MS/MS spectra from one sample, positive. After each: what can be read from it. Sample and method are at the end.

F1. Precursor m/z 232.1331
strong (>30%): 124.0394 [C6H6NO2+] 138.0549 [C7H8NO2+ loss of C7H10] 232.1331 [C14H18NO2+ precursor]
medium (5-30%): 95.0860 [C7H11+] 109.1014 [C8H13+] 119.0857 [C9H11+] 121.1014 159.1169 163.1115 [C11H15O+ loss of C3H3NO] 175.0750 [C11H11O2+ loss of C3H7N]
Annotation: Likely formula C14H17NO2 ([M+H]+, ion C14H18NO2+). tR 5.1 min.

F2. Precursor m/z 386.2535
strong (>30%): 74.0970
medium (5-30%): 81.0704 [C6H9+] 93.0705 [C7H9+] 95.0860 [C7H11+] 107.0859 [C8H11+] 119.0857 [C9H11+] 229.1588 287.2011 [C19H27O2+ loss of CH9NO4] 305.2119 [C19H29O3+ loss of CH7NO3] 371.1797
Annotation: Composition C20H36NO6+; not identified further. tR 5.2 min.

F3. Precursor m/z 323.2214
strong (>30%): 81.0703 [C6H9+] 95.0859 [C7H11+] 137.0958 [C9H13O+] 151.1116 [C10H15O+] 169.1222 [C10H17O2+]
medium (5-30%): 74.0970 93.0702 [C7H9+] 107.0858 [C8H11+] 109.1013 [C8H13+] 137.0598 [C8H9O2+]
Annotation: Composition C19H31O4+; not identified further. tR 5.2 min.

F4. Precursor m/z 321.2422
strong (>30%): 81.0704 [C6H9+] 107.0857 [C8H11+] 133.1011 137.0960 [C9H13O+] 151.1117 [C10H15O+] 169.1221
medium (5-30%): 93.0702 [C7H9+] 95.0859 [C7H11+] 109.0650 [C7H9O+] 121.1013
Annotation: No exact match. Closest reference: FA 18:3;O ([M+H-H2O]+ 277.2162), shifted by +44.0262 (+C2H4O). Ion formula C20H33O3+. The formula is firmer than the structure. tR 5.2 min.

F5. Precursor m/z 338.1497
strong (>30%): 137.0597 [C8H9O2+] 320.1391 [C19H18N3O2+ loss of H2O]
medium (5-30%): 74.0970 [C4H12N+] 81.0703 [C6H9+] 95.0859 [C7H11+] 175.0752 [C11H11O2+] 189.0912 [C12H13O2+] 278.1271 291.1013 321.1430
Annotation: Likely formula C19H19N3O3 ([M+H]+, ion C19H20N3O3+). tR 5.3 min.

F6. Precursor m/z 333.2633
strong (>30%): 67.0548 [C5H7+] 81.0704 [C6H9+] 93.0703 [C7H9+] 95.0859 [C7H11+] 107.0858 [C8H11+] 109.1014 [C8H13+] 121.1012 123.1169 133.1011 287.1992
Annotation: Likely formula C18H36O5 ([M+H]+, ion C18H37O5+). tR 5.3 min.

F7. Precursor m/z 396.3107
strong (>30%): 74.0970
medium (5-30%): 57.0705 [C4H9+] 75.1002 83.0496 [C5H7O+] 95.0859 [C7H11+] 107.0858 [C8H11+] 119.0857 [C9H11+] 149.0958 187.1120 [C13H15O+] 199.1116 [C14H15O+]
Annotation: Composition C23H42NO4+; not identified further. tR 5.4 min.

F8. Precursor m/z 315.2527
strong (>30%): 67.0549 [C5H7+] 69.0705 [C5H9+] 81.0704 [C6H9+] 95.0859 [C7H11+] 109.1014 [C8H13+] 121.1013 123.1169 279.2316 [C18H31O2+ loss of 2 H2O]
medium (5-30%): 93.0703 [C7H9+] 107.0858 [C8H11+]
Annotation: Likely formula C18H34O4 ([M+H]+, ion C18H35O4+). tR 5.5 min.

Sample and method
Source given for the study: environmental samples
Acquired on: Q Exactive HF
Study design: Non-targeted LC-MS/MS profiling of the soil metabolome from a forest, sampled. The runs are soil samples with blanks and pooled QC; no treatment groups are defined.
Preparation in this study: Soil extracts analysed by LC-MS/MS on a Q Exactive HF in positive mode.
Setting: forest
Material: forest soil
Method: positive mode LC-MS/MS, Q Exactive HF
Dataset: Tuebingen Forest Soil Meta-Metabolome
Repository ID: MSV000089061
